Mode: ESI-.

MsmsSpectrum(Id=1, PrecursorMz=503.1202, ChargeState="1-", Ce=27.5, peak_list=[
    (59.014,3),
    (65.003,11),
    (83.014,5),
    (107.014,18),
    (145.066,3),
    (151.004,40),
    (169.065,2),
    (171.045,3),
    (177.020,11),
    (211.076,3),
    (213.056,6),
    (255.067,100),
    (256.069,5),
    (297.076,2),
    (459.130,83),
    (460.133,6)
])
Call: Likely formula C24H24O12 ([M-H]-, ion C24H23O12-). Class: Flavonoids.
Assigned peaks: 65.003: C4HO- | 83.014: C4H3O2- | 177.020: C9H5O4- | 213.056: C13H9O3- | 255.067: C15H11O4- | 459.130: C23H23O10- loss of CO2
Ranked candidates for C24H24O12 [M-H]-: O=C(O)CC(=O)OCC1OC(Oc2cc(O)c3c(c2)OC(c2ccccc2)CC3=O)C(O)C(O)C1O (in silico): 0.13 | not listed: 0.87

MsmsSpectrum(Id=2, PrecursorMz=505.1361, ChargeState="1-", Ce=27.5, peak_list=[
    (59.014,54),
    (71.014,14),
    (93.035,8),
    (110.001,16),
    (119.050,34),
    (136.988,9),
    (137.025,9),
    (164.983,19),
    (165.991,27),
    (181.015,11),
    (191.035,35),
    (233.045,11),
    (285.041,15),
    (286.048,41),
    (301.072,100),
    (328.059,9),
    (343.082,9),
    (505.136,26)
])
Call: Likely formula C24H26O12 ([M-H]-, ion C24H25O12-).
Assigned peaks: 59.014: C2H3O2- | 71.014: C3H3O2- | 93.035: C6H5O- | 119.050: C8H7O- | 137.025: C7H5O3- | 181.015: C8H5O5- | 191.035: C10H7O4- | 233.045: C12H9O5- | 285.041: C15H9O6- | 286.048: C15H10O6-• | 301.072: C16H13O6- | 343.082: C18H15O7- loss of C6H10O5 | 505.136: C24H25O12- (precursor)

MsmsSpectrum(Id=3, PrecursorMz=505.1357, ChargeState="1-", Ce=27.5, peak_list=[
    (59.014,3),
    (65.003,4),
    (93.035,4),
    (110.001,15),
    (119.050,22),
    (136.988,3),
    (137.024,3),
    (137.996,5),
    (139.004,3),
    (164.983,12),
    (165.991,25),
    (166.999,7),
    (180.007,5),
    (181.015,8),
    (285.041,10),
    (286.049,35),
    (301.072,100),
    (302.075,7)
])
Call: Likely formula C24H26O12 ([M-H]-, ion C24H25O12-). Class: Flavonoids.
Assigned peaks: 65.003: C4HO- | 119.050: C8H7O- | 181.015: C8H5O5- | 285.041: C15H9O6- | 286.049: C15H10O6-• | 301.072: C16H13O6-

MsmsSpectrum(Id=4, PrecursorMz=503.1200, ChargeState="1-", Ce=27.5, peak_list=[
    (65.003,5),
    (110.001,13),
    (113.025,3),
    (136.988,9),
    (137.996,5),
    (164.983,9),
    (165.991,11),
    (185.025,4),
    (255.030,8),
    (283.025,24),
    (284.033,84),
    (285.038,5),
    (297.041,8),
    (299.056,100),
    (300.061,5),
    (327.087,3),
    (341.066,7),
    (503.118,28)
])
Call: Likely formula C24H24O12 ([M-H]-, ion C24H23O12-).
Assigned peaks: 65.003: C4HO- | 284.033: C15H8O6-• | 297.041: C16H9O6- | 299.056: C16H11O6- | 341.066: C18H13O7- loss of C6H10O5 | 503.118: C24H23O12- (precursor)

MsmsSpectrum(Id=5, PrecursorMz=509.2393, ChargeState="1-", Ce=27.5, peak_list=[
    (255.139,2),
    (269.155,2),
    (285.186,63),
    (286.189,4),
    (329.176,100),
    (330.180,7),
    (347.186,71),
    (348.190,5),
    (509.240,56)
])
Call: Likely formula C26H38O10 ([M-H]-, ion C26H37O10-).
Assigned peaks: 285.186: C19H25O2- | 329.176: C20H25O4- loss of C6H12O6 | 347.186: C20H27O5- loss of C6H10O5 | 509.240: C26H37O10- (precursor)

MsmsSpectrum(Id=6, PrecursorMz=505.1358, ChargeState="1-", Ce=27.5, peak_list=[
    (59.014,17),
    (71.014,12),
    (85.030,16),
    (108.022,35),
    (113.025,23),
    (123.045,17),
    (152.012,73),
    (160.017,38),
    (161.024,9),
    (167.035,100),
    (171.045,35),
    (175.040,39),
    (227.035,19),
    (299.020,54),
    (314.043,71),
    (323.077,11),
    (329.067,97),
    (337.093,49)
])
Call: Likely formula C24H26O12 ([M-H]-, ion C24H25O12-).
Assigned peaks: 59.014: C2H3O2- | 71.014: C3H3O2- | 85.030: C4H5O2- | 108.022: C6H4O2-• | 113.025: C5H5O3- | 123.045: C7H7O2- | 152.012: C7H4O4-• | 161.024: C9H5O3- | 167.035: C8H7O4- | 171.045: C11H7O2- | 175.040: C10H7O3- | 227.035: C13H7O4- | 314.043: C16H10O7-• | 323.077: C15H15O8- loss of C9H10O4 | 329.067: C17H13O7- loss of C7H12O5 | 337.093: C16H17O8- loss of C8H8O4

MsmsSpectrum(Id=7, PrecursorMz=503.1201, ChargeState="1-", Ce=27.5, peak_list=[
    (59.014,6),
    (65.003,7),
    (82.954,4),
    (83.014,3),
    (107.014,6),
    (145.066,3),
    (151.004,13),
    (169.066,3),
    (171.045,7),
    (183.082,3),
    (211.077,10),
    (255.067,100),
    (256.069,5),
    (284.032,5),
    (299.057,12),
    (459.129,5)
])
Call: Likely formula C24H24O12 ([M-H]-, ion C24H23O12-).
Assigned peaks: 59.014: C2H3O2- | 65.003: C4HO- | 171.045: C11H7O2- | 211.077: C14H11O2- | 255.067: C15H11O4- | 299.057: C16H11O6- | 459.129: C23H23O10- loss of CO2
Ranked candidates for C24H24O12 [M-H]-: O=C(O)CC(=O)OCC1OC(Oc2cc(O)c3c(c2)OC(c2ccccc2)CC3=O)C(O)C(O)C1O (in silico): 0.13 | not listed: 0.87

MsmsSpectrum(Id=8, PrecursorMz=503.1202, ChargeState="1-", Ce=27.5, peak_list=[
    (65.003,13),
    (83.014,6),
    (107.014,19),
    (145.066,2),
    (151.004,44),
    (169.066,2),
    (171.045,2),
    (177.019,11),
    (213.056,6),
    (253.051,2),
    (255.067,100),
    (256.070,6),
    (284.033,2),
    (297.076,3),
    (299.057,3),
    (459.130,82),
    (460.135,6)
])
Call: Likely formula C24H24O12 ([M-H]-, ion C24H23O12-).
Assigned peaks: 65.003: C4HO- | 83.014: C4H3O2- | 177.019: C9H5O4- | 213.056: C13H9O3- | 255.067: C15H11O4- | 459.130: C23H23O10- loss of CO2
Ranked candidates for C24H24O12 [M-H]-: O=C(O)CC(=O)OCC1OC(Oc2cc(O)c3c(c2)OC(c2ccccc2)CC3=O)C(O)C(O)C1O (in silico): 0.13 | not listed: 0.87

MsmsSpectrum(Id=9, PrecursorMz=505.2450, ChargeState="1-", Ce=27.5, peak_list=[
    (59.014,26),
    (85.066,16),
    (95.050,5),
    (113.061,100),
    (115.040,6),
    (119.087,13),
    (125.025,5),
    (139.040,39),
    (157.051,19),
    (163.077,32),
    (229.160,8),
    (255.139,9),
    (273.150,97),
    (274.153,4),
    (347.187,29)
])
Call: Likely formula C27H38O9 ([M-H]-, ion C27H37O9-).
Assigned peaks: 59.014: C2H3O2- | 85.066: C5H9O- | 95.050: C6H7O- | 113.061: C6H9O2- | 115.040: C5H7O3- | 119.087: C9H11- | 125.025: C6H5O3- | 139.040: C7H7O3- | 157.051: C7H9O4- | 163.077: C10H11O2- | 229.160: C16H21O- | 255.139: C17H19O2- | 273.150: C17H21O3- | 347.187: C20H27O5- loss of C7H10O4

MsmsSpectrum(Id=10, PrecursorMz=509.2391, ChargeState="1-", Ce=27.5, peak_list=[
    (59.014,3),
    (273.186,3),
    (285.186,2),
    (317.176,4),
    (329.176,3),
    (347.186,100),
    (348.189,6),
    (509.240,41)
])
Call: Likely formula C26H38O10 ([M-H]-, ion C26H37O10-).
Assigned peaks: 317.176: C19H25O4- loss of C7H12O6 | 347.186: C20H27O5- loss of C6H10O5 | 509.240: C26H37O10- (precursor)

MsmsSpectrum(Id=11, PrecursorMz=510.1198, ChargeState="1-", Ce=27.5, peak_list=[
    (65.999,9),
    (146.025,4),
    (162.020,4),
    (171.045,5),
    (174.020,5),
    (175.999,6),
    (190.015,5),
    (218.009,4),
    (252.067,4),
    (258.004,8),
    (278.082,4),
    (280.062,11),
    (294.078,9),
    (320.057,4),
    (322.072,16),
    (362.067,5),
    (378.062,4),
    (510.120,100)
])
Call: The ion is best explained as C29H20NO8-.
Assigned peaks: 65.999: C3NO- | 171.045: C11H7O2- | 252.067: C15H10NO3- | 278.082: C17H12NO3- | 280.062: C16H10NO4- | 294.078: C17H12NO4- | 320.057: C18H10NO5- loss of C11H10O3 | 322.072: C18H12NO5- loss of C11H8O3 | 362.067: C20H12NO6- loss of C9H8O2 | 378.062: C20H12NO7- loss of C9H8O | 510.120: C29H20NO8- (precursor)

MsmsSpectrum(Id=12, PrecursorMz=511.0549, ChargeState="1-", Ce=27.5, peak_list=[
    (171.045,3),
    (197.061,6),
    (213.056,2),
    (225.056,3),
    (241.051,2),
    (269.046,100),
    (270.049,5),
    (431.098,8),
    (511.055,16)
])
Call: Likely formula C21H20O13S ([M-H]-, ion C21H19O13S-).
Assigned peaks: 197.061: C13H9O2- | 269.046: C15H9O5- | 431.098: C21H19O10- loss of SO3 | 511.055: C21H19O13S- (precursor)

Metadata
Source given for the study: Scutellaria barbata
Acquired on: Q Exactive
Data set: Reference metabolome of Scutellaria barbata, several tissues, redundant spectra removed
